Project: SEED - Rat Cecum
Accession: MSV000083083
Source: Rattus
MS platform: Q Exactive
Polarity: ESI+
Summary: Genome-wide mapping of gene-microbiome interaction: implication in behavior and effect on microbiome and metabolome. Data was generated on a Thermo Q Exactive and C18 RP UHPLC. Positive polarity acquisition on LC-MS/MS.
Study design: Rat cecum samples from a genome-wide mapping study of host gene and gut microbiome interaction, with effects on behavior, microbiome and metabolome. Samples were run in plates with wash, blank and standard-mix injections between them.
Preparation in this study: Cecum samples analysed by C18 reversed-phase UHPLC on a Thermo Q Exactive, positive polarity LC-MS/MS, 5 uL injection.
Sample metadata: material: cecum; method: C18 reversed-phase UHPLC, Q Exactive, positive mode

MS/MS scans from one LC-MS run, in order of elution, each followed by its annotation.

MsmsSpectrum(title="F1", precursor=297.1117, z="1+", rt_s=159, data=[(51.9306, 225), (123.0439, 8198, "C7H7O2+ (loss of C11H10O2)"), (136.0758, 368), (145.0653, 1649, "C10H9O+ (loss of C8H8O3)"), (149.0599, 3491, "C9H9O2+ (loss of C9H8O2)"), (161.0591, 2429, "C10H9O2+ (loss of C8H8O2)"), (187.0748, 4338, "C12H11O2+ (loss of C6H6O2)"), (188.0793, 347), (209.0960, 304), (223.1138, 295), (227.1084, 372), (232.9282, 670), (237.0918, 393), (251.0698, 283), (255.1027, 639), (279.1010, 6689, "C18H15O3+ (loss of H2O)"), (280.1032, 343), (297.1110, 10000, "C18H17O4+ (precursor)")])
Interpretation: Ion C18H17O4+, likely [M+H]+ of C18H16O4; structure open. (p = 0.90).
Structure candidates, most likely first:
  Oc1cc(O)cc(C=CC=CC=Cc2cc(O)cc(O)c2)c1 as [M+H]+, p=0.30
  4'-Hydroxyenterolactone, O=C1OCC(Cc2ccc(O)c(O)c2)C1Cc1cccc(O)c1 as [M+H-H2O]+, p=0.04
  not listed, p=0.66

MsmsSpectrum(title="F2", precursor=191.1066, z="1+", rt_s=159, data=[(55.0547, 361), (67.0545, 1836, "C5H7+ (loss of C7H8O2)"), (79.0543, 892, "C6H7+ (loss of C6H8O2)"), (91.0540, 894, "C7H7+ (loss of C5H8O2)"), (93.0702, 728, "C7H9+ (loss of C5H6O2)"), (95.9219, 373), (97.9999, 339), (105.0698, 502, "C8H9+ (loss of C4H6O2)"), (107.0854, 1511, "C8H11+ (loss of C4H4O2)"), (117.0694, 603, "C9H9+ (loss of C3H6O2)"), (119.0853, 1639, "C9H11+ (loss of C3H4O2)"), (121.1011, 707, "C9H13+ (loss of C3H2O2)"), (129.0698, 604, "C10H9+ (loss of C2H6O2)"), (131.0855, 8076, "C10H11+ (loss of C2H4O2)"), (135.0443, 392), (135.1166, 2493, "C10H15+ (loss of C2O2)"), (145.1011, 6807, "C11H13+ (loss of CH2O2)"), (147.0801, 1416, "C10H11O+ (loss of C2H4O)"), (149.0958, 5024, "C10H13O+ (loss of C2H2O)"), (163.1116, 10000, "C11H15O+ (loss of CO)"), (164.0042, 404), (164.1150, 486), (173.0960, 2234, "C12H13O+ (loss of H2O)"), (191.1060, 8950, "C12H15O2+ (precursor)")])
Interpretation: Composition C12H15O2+; not identified further. (p = 1.00)

MsmsSpectrum(title="F3", precursor=163.1117, z="1+", rt_s=159, data=[(67.0544, 583, "C5H7+ (loss of C6H8O)"), (79.0543, 1908, "C6H7+ (loss of C5H8O)"), (81.0699, 536, "C6H9+ (loss of C5H6O)"), (91.0541, 596, "C7H7+ (loss of C4H8O)"), (93.0698, 2368, "C7H9+ (loss of C4H6O)"), (97.0646, 257, "C6H9O+ (loss of C5H6)"), (105.0696, 274, "C8H9+ (loss of C3H6O)"), (107.0854, 2004, "C8H11+ (loss of C3H4O)"), (116.9659, 272), (117.0696, 398, "C9H9+ (loss of C2H6O)"), (119.0853, 2947, "C9H11+ (loss of C2H4O)"), (121.0648, 257, "C8H9O+ (loss of C3H6)"), (121.1009, 356, "C9H13+ (loss of C2H2O)"), (135.1165, 4277, "C10H15+ (loss of CO)"), (136.1202, 260), (139.9819, 732), (145.1010, 1312, "C11H13+ (loss of H2O)"), (163.1115, 10000, "C11H15O+ (precursor)")])
Interpretation: Composition C11H15O+; not identified further. (p = 1.00)

MsmsSpectrum(title="F4", precursor=150.1277, z="1+", rt_s=160, data=[(55.0181, 223), (79.0543, 384, "C6H7+ (loss of C4H9N)"), (81.0699, 846, "C6H9+ (loss of C4H7N)"), (91.0541, 290, "C7H7+ (loss of C3H9N)"), (93.0697, 2505, "C7H9+ (loss of C3H7N)"), (94.0732, 373), (95.0490, 894), (105.0699, 382, "C8H9+ (loss of C2H7N)"), (107.0855, 1339, "C8H11+ (loss of C2H5N)"), (109.0646, 282), (121.1009, 507, "C9H13+ (loss of CH3N)"), (131.0851, 256), (133.1006, 289, "C10H13+ (loss of NH3)"), (150.1273, 10000, "C10H16N+ (precursor)")])
Interpretation: Composition C10H16N+; not identified further. (p = 0.99)

MsmsSpectrum(title="F5", precursor=149.1325, z="1+", rt_s=162, data=[(67.0546, 942, "C5H7+ (loss of C6H10)"), (69.0702, 579, "C5H9+ (loss of C6H8)"), (72.9374, 504), (79.0544, 3923, "C6H7+ (loss of C5H10)"), (81.0700, 3499, "C6H9+ (loss of C5H8)"), (84.0444, 825), (89.9399, 1338), (91.0542, 682, "C7H7+ (loss of C4H10)"), (93.0698, 7896, "C7H9+ (loss of C4H8)"), (104.0527, 724), (105.0697, 1948, "C8H9+ (loss of C3H8)"), (107.0488, 673), (107.0855, 5112, "C8H11+ (loss of C3H6)"), (107.9504, 2651), (121.0284, 2688), (121.0647, 786), (121.1009, 6055, "C9H13+ (loss of C2H4)"), (125.9610, 2255), (130.9663, 3110), (131.0488, 697), (131.0858, 979), (149.1325, 10000, "C11H17+ (precursor)")])
Interpretation: Composition C11H17+; not identified further. (p = 1.00)

MsmsSpectrum(title="F6", precursor=121.1011, z="1+", rt_s=162, data=[(53.0391, 388, "C4H5+ (loss of C5H8)"), (55.0547, 497, "C4H7+ (loss of C5H6)"), (67.0545, 3047, "C5H7+ (loss of C4H6)"), (79.0543, 6479, "C6H7+ (loss of C3H6)"), (80.0576, 197), (84.9597, 534), (91.0539, 1057, "C7H7+ (loss of C2H6)"), (92.0574, 580), (93.0698, 9224, "C7H9+ (loss of C2H4)"), (94.0730, 191), (97.0076, 933), (103.0541, 846), (105.0698, 2137, "C8H9+ (loss of CH4)"), (107.0727, 221), (119.0855, 256), (121.1010, 10000, "C9H13+ (precursor)")])
Interpretation: Composition C9H13+; not identified further. (p = 1.00)

MsmsSpectrum(title="F7", precursor=203.1430, z="1+", rt_s=177, data=[(71.9149, 202), (119.0854, 5200, "C9H11+ (loss of C5H8O)"), (133.0639, 270), (139.9817, 432), (157.1015, 338), (159.1167, 10000, "C12H15+ (loss of C2H4O)"), (160.1195, 417), (185.1315, 795, "C14H17+ (loss of H2O)"), (203.1430, 3530, "C14H19O+ (precursor)")])
Interpretation: Composition C14H19O+; not identified further. (p = 0.99)

MsmsSpectrum(title="F8", precursor=252.1589, z="1+", rt_s=183, data=[(52.9084, 157), (206.1535, 5938, "C13H20NO+ (loss of CH2O2)"), (207.1573, 276), (234.1488, 5288, "C14H20NO2+ (loss of H2O)"), (250.0515, 254), (252.1590, 10000, "C14H22NO3+ (precursor)")])
Interpretation: Ion C14H22NO3+, likely [M+H]+ of C14H21NO3; structure open. (p = 0.93).
Structure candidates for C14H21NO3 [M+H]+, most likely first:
  CC(C)CC(NCCc1ccc(O)cc1)C(=O)O, p=0.10
  8-(5-hydroxy-6-methyl-2-pyridinyl)octanoic acid, Cc1nc(CCCCCCCC(=O)O)ccc1O, p=0.06
  2-[(2-hydroxy-2-phenylethyl)amino]-4-methylpentanoic acid, CC(C)CC(NCC(O)c1ccccc1)C(=O)O, p=0.05
  not listed, p=0.79

MsmsSpectrum(title="F9", precursor=306.1365, z="1+", rt_s=188, data=[(65.9683, 396), (87.0262, 2456, "C4H7S+"), (94.0144, 527), (95.0853, 3193, "C7H11+"), (100.0211, 1054, "C4H6NS+"), (126.0363, 476, "C6H8NS+ (loss of C7H16O5)"), (146.0270, 4744, "C5H8NO2S+ (loss of C8H16O3)"), (172.0423, 2361, "C7H10NO2S+ (loss of C6H14O3)"), (180.1013, 1753, "C10H14NO2+ (loss of C3H10O3S)"), (182.0993, 933, "C10H16NS+ (loss of C3H8O5)"), (196.1160, 512, "C11H18NS+ (loss of C2H6O5)"), (201.0937, 10000, "C10H17O2S+ (loss of C3H7NO3)"), (204.8388, 602), (228.1048, 5508, "C11H18NO2S+ (loss of C2H6O3)"), (242.1204, 3389, "C12H20NO2S+ (loss of CH2O2 + H2O)"), (260.1316, 865, "C12H22NO3S+ (loss of CH2O2)"), (270.1160, 674, "C13H20NO3S+ (loss of 2 H2O)"), (288.1251, 6089, "C13H22NO4S+ (loss of H2O)"), (306.1362, 9766, "C13H24NO5S+ (precursor)")])
Interpretation: Ion C13H24NO5S+, likely [M+H]+ of C13H23NO5S; structure open. Class: Carboxylic acids and derivatives. (p = 0.99)

MsmsSpectrum(title="F10", precursor=311.0910, z="1+", rt_s=190, data=[(60.0275, 413), (107.0487, 487, "C7H7O+"), (145.8138, 492), (211.0758, 643, "C14H11O2+ (loss of C4H4O3)"), (247.0747, 10000, "C17H11O2+ (loss of CH2O2 + H2O)"), (248.0769, 696), (265.0867, 1927), (311.0907, 9482, "C18H15O5+ (precursor)")])
Interpretation: Ion C18H15O5+, likely [M+H]+ of C18H14O5; structure open. (p = 0.95)

MsmsSpectrum(title="F11", precursor=243.0875, z="1+", rt_s=192, data=[(172.0865, 1871, "C10H10N3+ (loss of C2HNO2)"), (173.0900, 101), (174.1025, 61), (198.0657, 287, "C11H8N3O+ (loss of CH3NO)"), (200.0811, 564, "C11H10N3O+ (loss of HNCO)"), (216.0764, 1733, "C11H10N3O2+ (loss of HCN)"), (217.0795, 85), (218.0934, 91), (243.0872, 10000, "C12H11N4O2+ (precursor)")])
Interpretation: [M+H]+ of C12H10N4O2: lumichrome, Cc1cc2nc3[nH]c(=O)[nH]c(=O)c3nc2cc1C. Class: Pteridines and derivatives. (p = 0.95).
Structure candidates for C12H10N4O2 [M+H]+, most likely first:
  lumichrome, Cc1cc2nc3[nH]c(=O)[nH]c(=O)c3nc2cc1C, p=0.95
  not listed, p=0.05

MsmsSpectrum(title="F12", precursor=281.1165, z="1+", rt_s=193, data=[(56.9784, 215), (107.0489, 8267, "C7H7O+ (loss of C11H10O2)"), (117.9320, 265), (133.0645, 2849, "C9H9O+ (loss of C9H8O2)"), (138.8182, 308), (145.0648, 1860, "C10H9O+ (loss of C8H8O2)"), (146.0691, 299), (159.0792, 273), (161.0594, 2512, "C10H9O2+ (loss of C8H8O)"), (187.0751, 2854, "C12H11O2+ (loss of C6H6O)"), (235.1122, 445, "C17H15O+ (loss of CH2O2)"), (239.1048, 276), (263.1059, 3020, "C18H15O2+ (loss of H2O)"), (281.1161, 10000, "C18H17O3+ (precursor)")])
Interpretation: Composition C18H17O3+; not identified further. (p = 1.00)

MsmsSpectrum(title="F13", precursor=175.1480, z="1+", rt_s=194, data=[(55.0547, 302, "C4H7+ (loss of C9H12)"), (69.0700, 385, "C5H9+ (loss of C8H10)"), (79.0541, 302, "C6H7+ (loss of C7H12)"), (81.0699, 603, "C6H9+ (loss of C7H10)"), (88.1166, 355), (95.0854, 461, "C7H11+ (loss of C6H8)"), (105.0698, 1476, "C8H9+ (loss of C5H10)"), (107.0856, 508, "C8H11+ (loss of C5H8)"), (119.0853, 4434, "C9H11+ (loss of C4H8)"), (130.0647, 537), (133.1008, 5688, "C10H13+ (loss of C3H6)"), (147.1163, 1614, "C11H15+ (loss of C2H4)"), (151.9368, 560), (162.2056, 434), (175.1478, 10000, "C13H19+ (precursor)")])
Interpretation: Composition C13H19+; not identified further. (p = 1.00).
Structure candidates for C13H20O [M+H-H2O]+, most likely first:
  2,5,5-trimethyl-1,3,6,7-tetrahydronaphthalen-2-ol, CC1(O)CC=C2C(=CCCC2(C)C)C1, p=0.12
  CC1=CC2=CC(O)CC(C)(C)C2CC1 (in silico), p=0.03
  not listed, p=0.85

MsmsSpectrum(title="F14", precursor=305.1857, z="1+", rt_s=200, data=[(65.9716, 250), (75.0340, 287), (95.0855, 352), (108.0805, 325), (120.0809, 356), (124.0762, 1144, "C7H10NO+ (loss of C10H15NO2)"), (138.0915, 1381, "C8H12NO+ (loss of C9H13NO2)"), (166.0862, 2296, "C9H12NO2+ (loss of C8H13NO)"), (168.1028, 396), (180.1016, 10000, "C10H14NO2+ (loss of C7H11NO)"), (181.1051, 1107), (225.8555, 305), (245.1656, 1100)])
Interpretation: Composition C17H25N2O3+; not identified further. (p = 0.98)

MsmsSpectrum(title="F15", precursor=225.0758, z="1+", rt_s=200, data=[(54.0428, 425), (83.8817, 439), (114.8935, 442), (131.0486, 595, "C9H7O+ (loss of C2H6O4)"), (142.0650, 455), (147.0433, 803, "C9H7O2+ (loss of C2H6O3)"), (163.0751, 1859, "C10H11O2+ (loss of CH2O3)"), (175.0390, 807, "C10H7O3+ (loss of CH6O2)"), (207.0652, 3005, "C11H11O4+ (loss of H2O)"), (215.9213, 521), (225.0753, 10000, "C11H13O5+ (precursor)")])
Interpretation: Ion C11H13O5+, likely [M+H]+ of C11H12O5; structure open. (p = 0.86).
Structure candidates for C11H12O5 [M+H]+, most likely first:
  Sinapic acid, COc1cc(C=CC(=O)O)cc(OC)c1O, p=0.13
  not listed, p=0.87

MsmsSpectrum(title="F16", precursor=109.1011, z="1+", rt_s=200, data=[(55.0546, 660, "C4H7+ (loss of C4H6)"), (65.0387, 253), (67.0545, 10000, "C5H7+ (loss of C3H6)"), (77.9988, 205), (79.0543, 614, "C6H7+ (loss of C2H6)"), (81.0338, 231), (81.0699, 2678, "C6H9+ (loss of C2H4)"), (87.0039, 1322), (107.0851, 296), (109.1011, 8018, "C8H13+ (precursor)")])
Interpretation: Composition C8H13+; not identified further. (p = 1.00)

MsmsSpectrum(title="F17", precursor=198.1486, z="1+", rt_s=201, data=[(74.0967, 3025, "C4H12N+ (loss of C7H8O2)"), (110.0600, 512, "C6H8NO+ (loss of C5H12O)"), (110.0964, 576, "C7H12N+ (loss of C4H8O2)"), (152.1434, 2404, "C10H18N+ (loss of CH2O2)"), (180.1381, 8472, "C11H18NO+ (loss of H2O)"), (181.1415, 424), (198.1486, 10000, "C11H20NO2+ (precursor)")])
Interpretation: Composition C11H20NO2+; not identified further. (p = 0.99)

MsmsSpectrum(title="F18", precursor=313.1063, z="1+", rt_s=202, data=[(69.0161, 321), (74.9657, 361), (207.0800, 390), (211.0753, 488, "C14H11O2+ (loss of C4H6O3)"), (221.0962, 478, "C16H13O+ (loss of C2H4O4)"), (225.0903, 3406, "C15H13O2+ (loss of C3H4O3)"), (249.0912, 1522, "C17H13O2+ (loss of CH2O2 + H2O)"), (253.0857, 8926, "C16H13O3+ (loss of C2H4O2)"), (254.0879, 759), (267.1011, 4221, "C17H15O3+ (loss of CH2O2)"), (271.0960, 544, "C16H15O4+ (loss of C2H2O)"), (277.0858, 676, "C18H13O3+ (loss of 2 H2O)"), (295.0953, 10000, "C18H15O4+ (loss of H2O)"), (296.0998, 704), (313.1061, 8682, "C18H17O5+ (precursor)")])
Interpretation: Ion C18H17O5+, likely [M+H]+ of C18H16O5; structure open. (p = 0.90)
